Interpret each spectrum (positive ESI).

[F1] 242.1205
225.0948 100 <C12H17O2S+>
224.1749 24
207.2041 14
196.0892 8
169.1400 5
182.1992 4
214.1278 4
150.0620 2
208.1442 2
179.1370 2
210.2388 2
Assignment: Best ion formula, uncertain: C12H20NO2S+. Retention 2.4 min.

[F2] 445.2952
271.2060 100 <C19H27O+>
253.1954 29 <C19H25+>
405.7914 8
356.9005 6
427.3168 4
415.7862 4
159.1170 4
409.3058 4
157.1014 3
316.8581 3
121.1012 3
399.2922 2
109.1011 2
179.0356 2
Assignment: Ion C27H41O5+, likely [M+H]+ of C27H40O5; structure open. Class: Steroids and steroid derivatives. Retention 3.7 min.

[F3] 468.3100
184.0735 100 <C5H15NO4P+>
468.3094 61 <precursor>
104.1070 50 <C5H14NO+>
450.2988 16 <C22H45NO6P+>
285.2430 4 <C17H33O3+>
258.1106 3 <C8H21NO6P+>
Assignment: LPC 14:0, C22H46NO7P, [M+H]+ (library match). Branching and the place of the chain on the backbone are not determined. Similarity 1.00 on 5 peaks. Retention 6.2 min.

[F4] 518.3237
184.0734 100 <C5H15NO4P+>
104.1069 44 <C5H14NO+>
518.3250 20 <precursor>
500.3140 9 <C26H47NO6P+>
258.1103 3
335.2588 2
Assignment: Lipid: LPC 18:3 (C26H48NO7P, [M+H]+). Double-bond position and branching are not determined. Retention 6.2 min.

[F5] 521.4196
521.4211 100 <precursor>
457.4044 59 <C31H53O2+>
485.3995 41 <C32H53O3+>
467.3889 33 <C32H51O2+>
503.4099 23 <C32H55O4+>
111.0442 11 <C6H7O2+>
391.3574 8 <C26H47O2+>
345.2796 8 <C23H37O2+>
359.2939 7 <C24H39O2+>
101.0596 6 <C5H9O2+>
95.0854 6 <C7H11+>
373.3111 5 <C25H41O2+>
449.3779 5 <C32H49O+>
137.0600 5 <C8H9O2+>
223.1698 5 <C14H23O2+>
331.2635 4 <C22H35O2+>
97.1011 4 <C7H13+>
439.3948 4 <C31H51O+>
Assignment: Best ion formula, uncertain: C32H57O5+. Retention 6.2 min.

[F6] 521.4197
521.4213 100 <precursor>
457.4046 62 <C31H53O2+>
485.3997 40 <C32H53O3+>
467.3892 35 <C32H51O2+>
503.4102 25 <C32H55O4+>
111.0442 10 <C6H7O2+>
391.3568 8 <C26H47O2+>
359.2940 8 <C24H39O2+>
345.2793 7 <C23H37O2+>
101.0597 7 <C5H9O2+>
223.1697 6 <C14H23O2+>
373.3119 6
95.0854 6 <C7H11+>
449.3788 5 <C32H49O+>
439.3942 5 <C31H51O+>
109.1012 5 <C8H13+>
331.2639 4 <C22H35O2+>
401.3411 4 <C27H45O2+>
Assignment: Best ion formula, uncertain: C32H57O5+. Retention 6.4 min.

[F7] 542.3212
146.9819 100 <C2H5NaO4P+>
483.2485 87 <C23H41NaO7P+>
337.2743 52 <C21H37O3+>
542.3228 16 <precursor>
359.2562 11 <C21H36NaO3+>
Assignment: Ion C26H50NNaO7P+, likely [M+Na]+ of C26H50NO7P; structure open. Class: Glycerophospholipids. Retention 6.6 min.

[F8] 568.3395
184.0735 100 <C5H15NO4P+>
104.1069 48 <C5H14NO+>
568.3400 15 <precursor>
550.3295 9 <C30H49NO6P+>
509.2553 5
508.2522 4
258.1103 2
124.9999 2
Assignment: [M+H]+ of LPC 22:6, C30H50NO7P (rule-based lipid annotation). Retention 6.6 min.

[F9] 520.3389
184.0734 100 <C5H15NO4P+>
104.1069 48 <C5H14NO+>
520.3404 25 <precursor>
502.3300 11 <C26H49NO6P+>
337.2742 3
258.1102 3
Assignment: Lipid: LPC 18:2 (C26H50NO7P, [M+H]+). Double-bond position and branching are not determined. Retention 6.9 min.

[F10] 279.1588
149.0234 100 <C8H5O3+>
95.0852 6 <C7H11+>
123.1169 5 <C9H15+>
109.1013 5 <C8H13+>
137.1321 4 <C10H17+>
184.0740 3
104.1066 3
240.1001 2
Assignment: Formula C16H22O4, ion [M+H]+. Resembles Dibutyl phthalate (c1ccc(C(=O)OCCCC)c(C(=O)OCCCC)c1) but not peak for peak; possibly an isomer. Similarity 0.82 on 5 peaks. Retention 6.9 min.

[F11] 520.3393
184.0734 100 <C5H15NO4P+>
104.1069 43 <C5H14NO+>
520.3403 23 <precursor>
502.3300 9 <C26H49NO6P+>
337.2741 3
258.1104 3
Assignment: Level 3: LPC 18:2 | C26H50NO7P | [M+H]+. The chain is known only by its carbons and double bonds. Retention 7.1 min.

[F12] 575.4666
575.4679 100 <precursor>
557.4569 73 <C36H61O4+>
539.4460 39 <C36H59O3+>
139.1119 22 <C9H15O+>
184.0735 20 <C9H12O4+•>
461.3625 15 <C29H49O4+>
415.3213 14 <C27H43O3+>
121.1012 13 <C9H13+>
279.2320 13 <C18H31O2+>
521.4353 12 <C36H57O2+>
433.3314 11 <C27H45O4+>
373.3468 10 <C26H45O+>
389.3418 10 <C26H45O2+>
185.1176 9 <C10H17O3+>
125.0962 8 <C8H13O+>
95.0854 8 <C7H11+>
97.1011 7 <C7H13+>
171.1017 6 <C9H15O3+>
Assignment: Best ion formula, uncertain: C36H63O5+. Retention 7.1 min.

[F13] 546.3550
184.0734 100 <C5H15NO4P+>
104.1069 45 <C5H14NO+>
546.3568 22 <precursor>
528.3455 10 <C28H51NO6P+>
258.1104 3
363.2912 2
Assignment: lysophosphatidylcholine; LPC 20:3; C28H52NO7P; [M+H]+. Retention 7.4 min.

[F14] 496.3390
184.0735 100 <C5H15NO4P+>
104.1069 47 <C5H14NO+>
496.3407 31 <precursor>
478.3301 12 <C24H49NO6P+>
313.2741 4
258.1104 3
Assignment: [M+H]+ of LPC 16:0, C24H50NO7P (rule-based lipid annotation). Retention 7.5 min.

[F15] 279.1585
149.0234 100 <C8H5O3+>
95.0854 7 <C7H11+>
109.1013 6 <C8H13+>
137.1324 5 <C10H17+>
123.1169 5 <C9H15+>
261.2216 4
173.1328 3
209.1546 2
195.1377 2
Assignment: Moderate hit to Dibutyl phthalate, CCCCOC(=O)c1ccccc1C(=O)OCCCC; C16H22O4 as [M+H]+. The formula is firmer than the structure. (Benzenoids > Benzene and substituted derivatives). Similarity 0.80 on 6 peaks. Retention 7.6 min.

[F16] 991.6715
496.3404 100
184.0735 88 <C5H15NO4P+>
104.1069 52 <C5H14NO+>
478.3297 16 <C24H49NO6P+>
258.1107 3
313.2745 2
Assignment: Composition C48H101N2O14P2+; not identified further. Class: Glycerophospholipids. Retention 7.7 min.

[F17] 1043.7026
184.0734 100 <C5H15NO4P+>
522.3561 98
104.1069 56 <C5H14NO+>
504.3456 18
258.1103 3
339.2896 3
124.9998 3
Assignment: Composition C52H105N2O14P2+; not identified further. Class: Glycerophospholipids. Retention 7.8 min.

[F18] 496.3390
184.0733 100 <C5H15NO4P+>
104.1069 45 <C5H14NO+>
496.3401 26 <precursor>
478.3297 10 <C24H49NO6P+>
313.2739 3
258.1103 3
Assignment: Lipid: LPC 16:0 (C24H50NO7P, [M+H]+). Branching and the place of the chain on the backbone are not determined. Retention 7.8 min.

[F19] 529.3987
184.0734 100 <C9H12O4+•>
104.1069 47 <C5H14NO+>
529.3994 28 <precursor>
511.3889 12 <C32H51N2O3+>
346.3339 3
258.1104 3
Assignment: Precursor ion composition C32H53N2O4+; no structure assigned. Retention 7.9 min.

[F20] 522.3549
184.0734 100 <C5H15NO4P+>
104.1069 48 <C5H14NO+>
522.3559 28 <precursor>
504.3456 11 <C26H51NO6P+>
339.2897 4
258.1102 3
Assignment: lysophosphatidylcholine; LPC 18:1; C26H52NO7P; [M+H]+. Double-bond position and branching are not determined. Retention 7.9 min.

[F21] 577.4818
577.4828 100 <precursor>
559.4721 59 <C36H63O4+>
541.4615 43 <C36H61O3+>
279.2320 17 <C18H31O2+>
139.1119 14 <C9H15O+>
523.4513 11 <C36H59O2+>
185.1174 9 <C10H17O3+>
433.3678 8 <C28H49O3+>
121.1012 8 <C9H13+>
391.3575 6 <C26H47O2+>
95.0854 6 <C7H11+>
513.4673 5 <C35H61O2+>
97.1010 5 <C7H13+>
375.3616 5 <C26H47O+>
125.0961 5 <C8H13O+>
109.1010 4 <C8H13+>
203.1283 4 <C10H19O4+>
171.1018 4 <C9H15O3+>
Assignment: Composition C36H65O5+; not identified further. Retention 8.1 min.

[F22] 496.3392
184.0735 100 <C5H15NO4P+>
104.1069 42 <C5H14NO+>
496.3400 26 <precursor>
478.3300 10 <C24H49NO6P+>
313.2738 3
258.1103 3
Assignment: Level 3: LPC 16:0 | C24H50NO7P | [M+H]+. Branching and the place of the chain on the backbone are not determined. Retention 8.4 min.

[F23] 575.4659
575.4676 100 <precursor>
557.4567 73 <C36H61O4+>
539.4464 31 <C36H59O3+>
125.0963 29 <C8H13O+>
171.1019 27 <C9H15O3+>
389.3417 21 <C26H45O2+>
387.3620 18 <C27H47O+>
97.1011 17 <C7H13+>
461.3631 11 <C29H49O4+>
521.4372 11 <C36H57O2+>
403.3577 9 <C27H47O2+>
95.0854 8 <C7H11+>
109.1011 8 <C8H13+>
189.1129 7 <C9H17O4+>
279.2320 7 <C18H31O2+>
184.0736 7
441.3731 6 <C30H49O2+>
107.0857 6 <C8H11+>
Assignment: Composition C36H63O5+; not identified further. Retention 8.5 min.

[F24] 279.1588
149.0235 100 <C8H5O3+>
95.0854 7 <C7H11+>
123.1169 6 <C9H15+>
109.1011 5 <C8H13+>
137.1330 5 <C10H17+>
261.2219 4
279.1600 4 <precursor>
209.1541 3
229.9248 3
173.1330 2
149.1332 2
121.1013 2 <C9H13+>
Assignment: [M+H]+ of C16H22O4. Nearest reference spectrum Dibutyl phthalate, CCCCOC(=O)c1ccccc1C(=O)OCCCC; the fit is partial, so an isomer is as likely. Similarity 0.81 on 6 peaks. Retention 8.9 min.

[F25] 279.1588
149.0234 100 <C8H5O3+>
95.0854 8 <C7H11+>
109.1015 5 <C8H13+>
123.1173 3 <C9H15+>
137.1331 3 <C10H17+>
173.1317 2
261.2194 2
135.1174 2 <C10H15+>
Assignment: Level 3: C16H22O4 | [M+H]+ | Dibutyl phthalate or isomer | CCCCOC(=O)c1ccccc1C(=O)OCCCC. Class: Benzenoids / Benzene and substituted derivatives. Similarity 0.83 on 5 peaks. Retention 9.1 min.

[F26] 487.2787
487.2800 100 <precursor>
146.9819 30 <C2H5NaO4P+>
341.3051 22 <C21H41O3+>
443.2537 4 <C21H41NaO6P+>
176.9921 1
469.4071 1
Assignment: Ion C23H45NaO7P+, likely [M+Na]+ of C23H45O7P; structure open. Class: Glycerophospholipids. Retention 9.1 min.
Ranked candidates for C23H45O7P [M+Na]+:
  CCCCCCCCCCCCCCCCCC(=O)OCC(O)COP1(=O)OCCO1 (in silico) 19%
  other 81%

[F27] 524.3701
184.0734 100 <C5H15NO4P+>
104.1069 47 <C5H14NO+>
524.3714 30 <precursor>
506.3607 12 <C26H53NO6P+>
258.1101 3
341.3052 3
Assignment: Fragments are those of a lysophosphatidylcholine. Mass fits LPC 18:0, C26H54NO7P, as [M+H]+. Retention 9.1 min.

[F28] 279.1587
149.0234 100 <C8H5O3+>
95.0853 6 <C7H11+>
229.9239 5
109.1011 5 <C8H13+>
123.1167 4 <C9H15+>
137.1326 4 <C10H17+>
261.2206 4
209.1529 2
239.9217 2
Assignment: Tentative: Dibutyl phthalate (C16H22O4, [M+H]+), CCCCOC(=O)c1ccccc1C(=O)OCCCC, or a close isomer. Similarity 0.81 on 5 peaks. Retention 9.2 min.

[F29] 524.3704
184.0734 100 <C5H15NO4P+>
104.1069 46 <C5H14NO+>
524.3713 27 <precursor>
506.3606 12 <C26H53NO6P+>
341.3049 3
258.1101 3
Assignment: Fragments are those of a lysophosphatidylcholine. Mass fits LPC 18:0, C26H54NO7P, as [M+H]+. The spectrum gives chain length, not branching or attachment site. Retention 9.3 min.

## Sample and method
Sample origin: Homo sapiens
MS platform: LTQ Velos ETD
Method: LC-MS/MS lipidomics positive mode
Clinical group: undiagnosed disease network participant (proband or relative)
Material: blood plasma
Study: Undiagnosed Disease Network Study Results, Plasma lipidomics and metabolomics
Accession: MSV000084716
